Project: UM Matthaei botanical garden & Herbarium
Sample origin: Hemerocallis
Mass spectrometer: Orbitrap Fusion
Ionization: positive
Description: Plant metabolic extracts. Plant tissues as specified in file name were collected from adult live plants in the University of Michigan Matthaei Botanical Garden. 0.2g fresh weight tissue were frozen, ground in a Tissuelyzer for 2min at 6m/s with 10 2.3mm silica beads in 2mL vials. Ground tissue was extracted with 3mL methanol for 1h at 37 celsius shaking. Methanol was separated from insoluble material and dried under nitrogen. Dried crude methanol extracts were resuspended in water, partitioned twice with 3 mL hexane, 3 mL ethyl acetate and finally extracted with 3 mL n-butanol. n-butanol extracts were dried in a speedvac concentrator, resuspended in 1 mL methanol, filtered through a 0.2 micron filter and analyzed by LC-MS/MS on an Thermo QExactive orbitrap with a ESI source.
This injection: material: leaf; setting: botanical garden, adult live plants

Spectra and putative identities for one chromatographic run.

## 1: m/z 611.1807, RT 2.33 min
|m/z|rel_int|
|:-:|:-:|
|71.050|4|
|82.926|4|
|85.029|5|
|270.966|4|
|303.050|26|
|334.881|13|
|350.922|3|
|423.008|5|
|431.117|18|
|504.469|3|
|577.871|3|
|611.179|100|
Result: C22H36NaO18+; most likely C22H36O18 as [M+Na]+. No structure assigned. Class: Organooxygen compounds. Another ion of the same compound would help confirm this. Confidence 0.91.
Peak assignments: 71.050 = C4H7O+; 85.029 = C4H5O2+; 303.050 = C15H11O7+; 431.117 = C16H24NaO12+ (loss of C6H12O6); 611.179 = C22H36NaO18+ (precursor)

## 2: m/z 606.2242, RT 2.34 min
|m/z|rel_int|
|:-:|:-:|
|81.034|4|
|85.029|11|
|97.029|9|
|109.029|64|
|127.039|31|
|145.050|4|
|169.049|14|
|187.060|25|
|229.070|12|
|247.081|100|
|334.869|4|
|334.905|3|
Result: C22H40NO18+; most likely C22H36O18 as [M+NH4]+. No structure assigned. Class: Organooxygen compounds. Confidence 0.98.
Peak assignments: 81.034 = C5H5O+; 85.029 = C4H5O2+; 97.029 = C5H5O2+; 109.029 = C6H5O2+; 127.039 = C6H7O3+; 169.049 = C8H9O4+; 187.060 = C8H11O5+; 229.070 = C10H13O6+; 247.081 = C10H15O7+

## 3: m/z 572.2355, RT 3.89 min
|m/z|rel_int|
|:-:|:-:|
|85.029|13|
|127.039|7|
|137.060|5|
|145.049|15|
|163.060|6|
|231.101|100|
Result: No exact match. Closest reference: Gnetifolin K, COc1cc(C=Cc2cc(O)cc(OC3OC(CO)C(O)C(O)C3O)c2)ccc1OC1OC(CO)C(O)C(O)C1O ([M+NH4]+ 600.2287), shifted by -27.9949 (-CO). That gives C26H34O13 ([M+NH4]+). Treat the relationship as a lead only.
Peak assignments: 85.029 = C4H5O2+; 127.039 = C6H7O3+; 137.060 = C8H9O2+; 145.049 = C6H9O4+; 163.060 = C6H11O5+; 231.101 = C14H15O3+

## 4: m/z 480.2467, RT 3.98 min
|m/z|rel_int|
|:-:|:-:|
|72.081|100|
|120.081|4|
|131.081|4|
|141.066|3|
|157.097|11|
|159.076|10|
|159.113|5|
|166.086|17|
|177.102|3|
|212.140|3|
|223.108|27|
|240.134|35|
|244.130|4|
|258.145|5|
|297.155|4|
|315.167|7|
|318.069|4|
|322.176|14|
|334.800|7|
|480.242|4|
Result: C22H34N5O7+; most likely C22H33N5O7 as [M+H]+. No structure assigned. Class: Polypeptides. Confidence 0.98.
Peak assignments: 72.081 = C4H10N+; 157.097 = C7H13N2O2+; 159.076 = C6H11N2O3+; 159.113 = C7H15N2O2+; 166.086 = C9H12NO2+; 223.108 = C11H15N2O3+; 240.134 = C11H18N3O3+; 258.145 = C11H20N3O4+; 297.155 = C13H21N4O4+ (loss of C9H13NO3); 315.167 = C13H23N4O5+ (loss of C9H11NO2); 322.176 = C16H24N3O4+ (loss of C6H10N2O3); 480.242 = C22H34N5O7+ (precursor)
Candidates for C22H33N5O7 [M+H]+, with the chance of each: CC(N)C(=O)NC(CO)C(=O)NC(C(=O)NCC(=O)NC(Cc1ccccc1)C(=O)O)C(C)C (in silico), p=0.13; none of these, p=0.87

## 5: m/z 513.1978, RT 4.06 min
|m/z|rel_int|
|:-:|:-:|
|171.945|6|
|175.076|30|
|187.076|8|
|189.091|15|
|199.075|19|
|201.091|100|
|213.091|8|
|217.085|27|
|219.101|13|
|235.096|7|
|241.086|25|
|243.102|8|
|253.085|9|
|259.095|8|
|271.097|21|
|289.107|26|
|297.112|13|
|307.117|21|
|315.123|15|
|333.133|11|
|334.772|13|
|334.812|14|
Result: The ion is C24H33O12+. Confidence 1.00.
Peak assignments: 175.076 = C11H11O2+; 187.076 = C12H11O2+; 189.091 = C12H13O2+; 199.075 = C13H11O2+; 201.091 = C13H13O2+; 213.091 = C14H13O2+; 217.085 = C13H13O3+; 235.096 = C13H15O4+; 241.086 = C15H13O3+; 243.102 = C15H15O3+; 253.085 = C16H13O3+; 271.097 = C16H15O4+; 289.107 = C16H17O5+; 307.117 = C16H19O6+; 315.123 = C18H19O5+ (loss of C6H14O7); 333.133 = C18H21O6+ (loss of C6H12O6)

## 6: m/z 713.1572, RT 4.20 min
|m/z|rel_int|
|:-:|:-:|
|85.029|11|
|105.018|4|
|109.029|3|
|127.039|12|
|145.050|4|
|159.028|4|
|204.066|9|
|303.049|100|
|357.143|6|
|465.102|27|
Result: C30H33O20+; most likely C30H32O20 as [M+H]+. No structure assigned. Class: Flavonoids. Confidence 0.97.
Peak assignments: 85.029 = C4H5O2+; 127.039 = C6H7O3+; 145.050 = C6H9O4+; 159.028 = C6H7O5+; 303.049 = C15H11O7+; 465.102 = C21H21O12+
Candidates for C30H32O20 [M+H]+, with the chance of each: O=C(O)CC(=O)OCC1OC(Oc2c(-c3ccc(OC4OC(CO)C(O)C(O)C4O)c(O)c3)oc3cc(O)cc(O)c3c2=O)C(O)C(O)C1O, p=0.13; O=C(O)CC(=O)OCC1OC(OCC2OC(Oc3c(-c4ccc(O)c(O)c4)oc4cc(O)cc(O)c4c3=O)C(O)C(O)C2O)C(O)C(O)C1O (in silico), p=0.11; O=C(O)CC(=O)OCC1OC(Oc2c(-c3ccc(O)c(OC4OC(CO)C(O)C(O)C4O)c3)oc3cc(O)cc(O)c3c2=O)C(O)C(O)C1O (in silico), p=0.03; none of these, p=0.73

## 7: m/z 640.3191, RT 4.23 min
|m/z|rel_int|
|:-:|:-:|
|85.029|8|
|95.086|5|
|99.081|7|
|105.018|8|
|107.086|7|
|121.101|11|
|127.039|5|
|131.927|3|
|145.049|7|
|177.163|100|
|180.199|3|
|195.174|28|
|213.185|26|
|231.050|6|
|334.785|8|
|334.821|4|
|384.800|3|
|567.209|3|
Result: C28H50NO15+; most likely C28H46O15 as [M+NH4]+. No structure assigned. Class: Prenol lipids. Confidence 0.98.
Peak assignments: 85.029 = C4H5O2+; 95.086 = C7H11+; 99.081 = C6H11O+; 105.018 = C3H5O4+; 107.086 = C8H11+; 121.101 = C9H13+; 127.039 = C6H7O3+; 145.049 = C6H9O4+; 177.163 = C13H21+; 195.174 = C13H23O+; 213.185 = C13H25O2+; 231.050 = C9H11O7+

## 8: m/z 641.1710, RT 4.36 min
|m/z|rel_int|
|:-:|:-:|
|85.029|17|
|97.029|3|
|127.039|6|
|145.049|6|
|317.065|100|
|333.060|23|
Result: Level 2: RH-Mpap | C28H32O17 | [M+H]+ | COc1cc(O)c2c(=O)c(OC3OC(CO)C(O)C(O)C3OC3OC(CO)C(O)C(O)C3O)c(-c3ccc(O)c(O)c3)oc2c1 Stereochemistry is not determined.
Peak assignments: 85.029 = C4H5O2+; 97.029 = C5H5O2+; 127.039 = C6H7O3+; 317.065 = C16H13O7+

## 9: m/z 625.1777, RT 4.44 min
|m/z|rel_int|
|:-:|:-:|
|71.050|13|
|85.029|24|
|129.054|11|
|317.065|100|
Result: [M+H]+, C28H32O16, COc1cc(-c2oc3cc(O)cc(O)c3c(=O)c2OC2OC(COC3OC(C)C(O)C(O)C3O)C(O)C(O)C2O)ccc1O, isorhamnetin-3-O-rutinoside [level 2] The isomer Isorhamnetin 3-O-neohesperidoside (COc1cc(-c2oc3cc(O)cc(O)c3c(=O)c2OC2OC(CO)C(O)C(O)C2OC2OC(C)C(O)C(O)C2O)ccc1O) fits about as well.
Peak assignments: 71.050 = C4H7O+; 85.029 = C4H5O2+; 129.054 = C6H9O3+; 317.065 = C16H13O7+

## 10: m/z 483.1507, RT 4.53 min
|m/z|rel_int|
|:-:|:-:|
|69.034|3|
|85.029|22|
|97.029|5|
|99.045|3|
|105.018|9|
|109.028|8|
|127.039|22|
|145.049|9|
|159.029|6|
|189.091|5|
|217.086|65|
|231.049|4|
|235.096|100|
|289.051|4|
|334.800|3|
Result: C22H27O12+; most likely C22H26O12 as [M+H]+. No structure assigned. Confidence 0.92.
Peak assignments: 85.029 = C4H5O2+; 97.029 = C5H5O2+; 105.018 = C3H5O4+; 109.028 = C6H5O2+; 127.039 = C6H7O3+; 145.049 = C6H9O4+; 159.029 = C6H7O5+; 189.091 = C12H13O2+; 217.086 = C13H13O3+; 235.096 = C13H15O4+

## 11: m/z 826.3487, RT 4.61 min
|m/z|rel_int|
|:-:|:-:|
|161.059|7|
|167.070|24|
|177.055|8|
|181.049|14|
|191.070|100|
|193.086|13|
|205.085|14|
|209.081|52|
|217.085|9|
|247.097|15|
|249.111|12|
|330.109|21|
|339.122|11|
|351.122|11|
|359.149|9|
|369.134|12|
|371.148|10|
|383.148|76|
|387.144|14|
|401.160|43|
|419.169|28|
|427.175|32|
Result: C39H56NO18+; most likely C39H52O18 as [M+NH4]+. No structure assigned. Confidence 0.93.
Peak assignments: 161.059 = C10H9O2+; 167.070 = C9H11O3+; 177.055 = C10H9O3+; 181.049 = C9H9O4+; 191.070 = C11H11O3+; 193.086 = C11H13O3+; 205.085 = C12H13O3+; 209.081 = C11H13O4+; 217.085 = C13H13O3+; 247.097 = C14H15O4+; 249.111 = C14H17O4+; 330.109 = C18H18O6+•; 339.122 = C20H19O5+; 351.122 = C21H19O5+; 359.149 = C20H23O6+; 369.134 = C21H21O6+; 371.148 = C21H23O6+; 383.148 = C22H23O6+; 387.144 = C21H23O7+; 401.160 = C22H25O7+; 419.169 = C22H27O8+; 427.175 = C24H27O7+

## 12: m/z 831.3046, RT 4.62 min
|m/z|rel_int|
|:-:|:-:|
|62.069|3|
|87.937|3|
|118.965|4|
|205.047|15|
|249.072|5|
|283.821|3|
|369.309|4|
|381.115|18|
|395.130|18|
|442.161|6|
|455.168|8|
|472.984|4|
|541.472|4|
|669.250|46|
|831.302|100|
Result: C39H52NaO18+; most likely C39H52O18 as [M+Na]+. No structure assigned. Class: Lignan glycosides. Confidence 0.94.
Peak assignments: 205.047 = C9H10NaO4+; 381.115 = C16H22NaO9+; 455.168 = C23H28NaO8+; 669.250 = C33H42NaO13+ (loss of C6H10O5); 831.302 = C39H52NaO18+ (precursor)
Candidates for C39H52O18 [M+Na]+, with the chance of each: COc1cc(CC2COC(c3cc(OC)c(OC(CO)C(O)c4cc(OC)c(OC5OC(CO)C(O)C(O)C5O)c(OC)c4)c(OC)c3)C2CO)cc(OC)c1O (in silico), p=0.07; COc1cc(C(O)C(CO)Oc2c(OC)cc(C3OCC(Cc4cc(OC)c(OC5OC(CO)C(O)C(O)C5O)c(OC)c4)C3CO)cc2OC)cc(OC)c1O (in silico), p=0.04; none of these, p=0.89

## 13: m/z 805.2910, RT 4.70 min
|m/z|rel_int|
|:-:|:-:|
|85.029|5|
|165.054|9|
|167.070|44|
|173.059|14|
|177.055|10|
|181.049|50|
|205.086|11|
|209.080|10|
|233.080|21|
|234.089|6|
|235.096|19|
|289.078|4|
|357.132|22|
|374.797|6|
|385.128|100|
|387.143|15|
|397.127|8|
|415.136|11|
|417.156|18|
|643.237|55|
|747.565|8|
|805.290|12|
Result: The ion is C39H49O18+. Class: Lignan glycosides. Confidence 0.94.
Peak assignments: 85.029 = C4H5O2+; 165.054 = C9H9O3+; 167.070 = C9H11O3+; 173.059 = C11H9O2+; 177.055 = C10H9O3+; 181.049 = C9H9O4+; 205.086 = C12H13O3+; 209.080 = C11H13O4+; 233.080 = C13H13O4+; 235.096 = C13H15O4+; 289.078 = C8H17O11+; 357.132 = C20H21O6+; 385.128 = C21H21O7+; 387.143 = C21H23O7+; 397.127 = C22H21O7+; 417.156 = C22H25O8+; 643.237 = C33H39O13+ (loss of C6H10O5); 805.290 = C39H49O18+ (precursor)

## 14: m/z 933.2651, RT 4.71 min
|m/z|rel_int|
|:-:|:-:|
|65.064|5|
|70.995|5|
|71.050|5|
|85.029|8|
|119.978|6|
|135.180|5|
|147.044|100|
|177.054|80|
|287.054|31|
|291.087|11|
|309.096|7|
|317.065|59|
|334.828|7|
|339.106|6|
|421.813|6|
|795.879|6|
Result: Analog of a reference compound (CC1OC(OC2C(Oc3c(-c4ccc(O)cc4)oc4cc(OC5OC(CO)C(O)C(OC6OC(CO)C(O)C(O)C6O)C5OC(=O)C=Cc5ccc(O)cc5)cc(O)c4c3=O)OC(CO)C(O)C2O)C(O)C(O)C1O); mass difference -132.0423, -C5H8O4. Formula C43H48O23, [M+H]+. The link is tentative.
Peak assignments: 71.050 = C4H7O+; 85.029 = C4H5O2+; 147.044 = C9H7O2+; 177.054 = C10H9O3+; 287.054 = C15H11O6+; 291.087 = C15H15O6+; 309.096 = C15H17O7+; 317.065 = C16H13O7+; 339.106 = C16H19O8+

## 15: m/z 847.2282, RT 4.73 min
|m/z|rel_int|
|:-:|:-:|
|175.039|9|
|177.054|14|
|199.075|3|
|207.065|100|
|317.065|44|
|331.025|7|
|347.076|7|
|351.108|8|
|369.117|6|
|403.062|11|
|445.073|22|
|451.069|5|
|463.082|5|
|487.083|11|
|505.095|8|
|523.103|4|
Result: C39H43O21+; most likely C39H42O21 as [M+H]+. No structure assigned. Class: Flavonoids. Confidence 0.91.
Peak assignments: 175.039 = C10H7O3+; 177.054 = C10H9O3+; 207.065 = C11H11O4+; 317.065 = C16H13O7+; 347.076 = C17H15O8+; 351.108 = C17H19O8+; 369.117 = C17H21O9+; 451.069 = C23H15O10+; 463.082 = C28H15O7+
Candidates for C39H42O21 [M+H]+, with the chance of each: COc1cc(-c2oc3cc(O)cc(O)c3c(=O)c2OC2OC(CO)C(O)C(O)C2OC2OC(COC(=O)C=Cc3cc(OC)c(O)c(OC)c3)C(O)C(O)C2O)ccc1O (in silico), p=0.11; isorhamnetin 3-(6''-(E)-sinapoylsophoroside), COc1cc(-c2oc3cc(O)cc(O)c3c(=O)c2OC2OC(COC(=O)C=Cc3cc(OC)c(O)c(OC)c3)C(O)C(O)C2OC2OC(CO)C(O)C(O)C2O)ccc1O, p=0.09; none of these, p=0.80

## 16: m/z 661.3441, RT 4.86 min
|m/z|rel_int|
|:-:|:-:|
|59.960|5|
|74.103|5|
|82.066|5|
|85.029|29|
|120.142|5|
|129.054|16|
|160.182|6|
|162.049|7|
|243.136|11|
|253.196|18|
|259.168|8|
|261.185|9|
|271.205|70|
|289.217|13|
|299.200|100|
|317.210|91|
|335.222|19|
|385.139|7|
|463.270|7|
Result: C32H53O14+; most likely C32H52O14 as [M+H]+. No structure assigned. Class: Prenol lipids. Confidence 0.96.
Peak assignments: 85.029 = C4H5O2+; 129.054 = C6H9O3+; 253.196 = C19H25+; 259.168 = C17H23O2+; 261.185 = C17H25O2+; 271.205 = C19H27O+; 289.217 = C19H29O2+; 299.200 = C20H27O2+; 317.210 = C20H29O3+; 335.222 = C20H31O4+; 463.270 = C26H39O7+ (loss of C6H14O7)

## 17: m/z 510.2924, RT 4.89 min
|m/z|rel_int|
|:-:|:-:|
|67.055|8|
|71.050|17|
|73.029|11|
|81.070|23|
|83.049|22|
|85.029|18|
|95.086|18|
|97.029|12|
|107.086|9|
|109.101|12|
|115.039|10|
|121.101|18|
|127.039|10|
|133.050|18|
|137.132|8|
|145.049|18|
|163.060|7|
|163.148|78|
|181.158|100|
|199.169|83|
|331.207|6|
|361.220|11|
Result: C23H44NO11+; most likely C23H40O11 as [M+NH4]+. No structure assigned. Confidence 0.98.
Peak assignments: 67.055 = C5H7+; 71.050 = C4H7O+; 73.029 = C3H5O2+; 81.070 = C6H9+; 83.049 = C5H7O+; 85.029 = C4H5O2+; 95.086 = C7H11+; 97.029 = C5H5O2+; 107.086 = C8H11+; 109.101 = C8H13+; 115.039 = C5H7O3+; 121.101 = C9H13+; 127.039 = C6H7O3+; 133.050 = C5H9O4+; 137.132 = C10H17+; 145.049 = C6H9O4+; 163.060 = C6H11O5+; 163.148 = C12H19+; 181.158 = C12H21O+; 199.169 = C12H23O2+

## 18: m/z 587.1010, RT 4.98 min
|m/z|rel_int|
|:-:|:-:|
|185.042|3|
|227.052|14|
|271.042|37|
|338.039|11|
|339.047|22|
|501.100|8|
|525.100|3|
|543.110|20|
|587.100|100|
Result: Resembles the [M+Na]+ spectrum of Quercetin 3-O-malonylglucoside (O=C(O)CC(=O)OCC1OC(Oc2c(-c3ccc(O)c(O)c3)oc3cc(O)cc(O)c3c2=O)C(O)C(O)C1O, m/z 573.0851); the precursor differs by +CH2. Ion C25H24NaO15+, neutral C25H24O15. Treat the relationship as a lead only.
Peak assignments: 185.042 = C6H10NaO5+; 227.052 = C8H12NaO6+; 271.042 = C9H12NaO8+; 338.039 = C16H11NaO7+•; 339.047 = C16H12NaO7+; 501.100 = C22H22NaO12+ (loss of C3H2O3); 543.110 = C24H24NaO13+ (loss of CO2); 587.100 = C25H24NaO15+ (precursor)

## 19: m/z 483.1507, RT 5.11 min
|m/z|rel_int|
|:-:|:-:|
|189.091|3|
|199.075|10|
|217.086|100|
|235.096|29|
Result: The ion is C22H27O12+. Another ion of the same compound would help confirm this. Confidence 0.97.
Peak assignments: 199.075 = C13H11O2+; 217.086 = C13H13O3+; 235.096 = C13H15O4+

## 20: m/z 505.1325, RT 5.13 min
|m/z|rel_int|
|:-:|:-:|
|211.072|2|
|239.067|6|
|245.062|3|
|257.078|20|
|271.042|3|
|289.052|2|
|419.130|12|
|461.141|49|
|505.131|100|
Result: C22H26NaO12+; most likely C22H26O12 as [M+Na]+. No structure assigned. Confidence 0.99.
Peak assignments: 239.067 = C13H12NaO3+; 245.062 = C8H14NaO7+; 257.078 = C13H14NaO4+; 271.042 = C9H12NaO8+; 289.052 = C9H14NaO9+; 419.130 = C19H24NaO9+ (loss of C3H2O3); 461.141 = C21H26NaO10+ (loss of CO2); 505.131 = C22H26NaO12+ (precursor)

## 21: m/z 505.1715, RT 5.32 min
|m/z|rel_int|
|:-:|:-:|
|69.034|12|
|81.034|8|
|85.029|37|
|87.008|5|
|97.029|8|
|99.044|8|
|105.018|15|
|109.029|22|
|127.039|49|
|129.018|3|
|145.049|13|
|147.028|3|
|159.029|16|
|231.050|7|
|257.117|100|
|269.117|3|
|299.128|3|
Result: C25H29O11+; most likely C25H28O11 as [M+H]+. No structure assigned. Confidence 0.99.
Peak assignments: 69.034 = C4H5O+; 81.034 = C5H5O+; 85.029 = C4H5O2+; 87.008 = C3H3O3+; 97.029 = C5H5O2+; 99.044 = C5H7O2+; 105.018 = C3H5O4+; 109.029 = C6H5O2+; 127.039 = C6H7O3+; 145.049 = C6H9O4+; 159.029 = C6H7O5+; 231.050 = C9H11O7+; 257.117 = C16H17O3+

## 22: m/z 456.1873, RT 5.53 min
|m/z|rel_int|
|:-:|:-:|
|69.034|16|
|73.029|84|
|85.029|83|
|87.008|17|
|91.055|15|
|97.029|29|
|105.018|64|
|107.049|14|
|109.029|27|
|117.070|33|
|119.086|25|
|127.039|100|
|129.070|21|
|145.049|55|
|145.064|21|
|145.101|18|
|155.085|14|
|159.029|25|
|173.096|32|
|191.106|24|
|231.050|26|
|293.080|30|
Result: C21H30NO10+; most likely C21H26O10 as [M+NH4]+. No structure assigned. Confidence 0.99.
Peak assignments: 69.034 = C4H5O+; 73.029 = C3H5O2+; 85.029 = C4H5O2+; 87.008 = C3H3O3+; 91.055 = C7H7+; 97.029 = C5H5O2+; 105.018 = C3H5O4+; 107.049 = C7H7O+; 109.029 = C6H5O2+; 117.070 = C9H9+; 119.086 = C9H11+; 127.039 = C6H7O3+; 129.070 = C10H9+; 145.049 = C6H9O4+; 145.064 = C10H9O+; 145.101 = C11H13+; 155.085 = C12H11+; 159.029 = C6H7O5+; 173.096 = C12H13O+; 191.106 = C12H15O2+; 231.050 = C9H11O7+; 293.080 = C18H13O4+ (loss of C3H17NO6)

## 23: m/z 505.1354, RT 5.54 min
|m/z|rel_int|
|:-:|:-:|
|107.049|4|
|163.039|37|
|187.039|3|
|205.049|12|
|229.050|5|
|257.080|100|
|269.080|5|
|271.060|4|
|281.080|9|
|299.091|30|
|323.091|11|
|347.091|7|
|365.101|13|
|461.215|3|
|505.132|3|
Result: C24H25O12+; most likely C24H24O12 as [M+H]+. No structure assigned. Confidence 0.90.
Peak assignments: 107.049 = C7H7O+; 163.039 = C9H7O3+; 205.049 = C11H9O4+; 229.050 = C13H9O4+; 257.080 = C15H13O4+; 269.080 = C16H13O4+; 271.060 = C15H11O5+; 281.080 = C17H13O4+; 299.091 = C17H15O5+; 323.091 = C19H15O5+ (loss of C5H10O7); 347.091 = C21H15O5+ (loss of C3H10O7); 365.101 = C21H17O6+ (loss of C3H8O6); 505.132 = C24H25O12+ (precursor)

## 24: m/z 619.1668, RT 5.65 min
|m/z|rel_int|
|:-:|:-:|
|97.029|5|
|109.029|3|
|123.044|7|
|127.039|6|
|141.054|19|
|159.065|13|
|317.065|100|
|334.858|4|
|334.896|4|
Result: The ion is C29H31O15+. Confidence 0.98.
Peak assignments: 97.029 = C5H5O2+; 123.044 = C7H7O2+; 127.039 = C6H7O3+; 141.054 = C7H9O3+; 159.065 = C7H11O4+; 317.065 = C16H13O7+

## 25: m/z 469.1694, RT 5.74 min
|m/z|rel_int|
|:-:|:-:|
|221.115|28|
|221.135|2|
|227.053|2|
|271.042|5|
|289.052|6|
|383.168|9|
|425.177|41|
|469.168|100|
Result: C20H30NaO11+; most likely C20H30O11 as [M+Na]+. No structure assigned. Confidence 0.90.
Peak assignments: 221.115 = C11H18NaO3+; 227.053 = C8H12NaO6+; 271.042 = C9H12NaO8+ (loss of C11H18O3); 289.052 = C9H14NaO9+ (loss of C11H16O2); 383.168 = C17H28NaO8+ (loss of C3H2O3); 425.177 = C19H30NaO9+ (loss of CO2); 469.168 = C20H30NaO11+ (precursor)
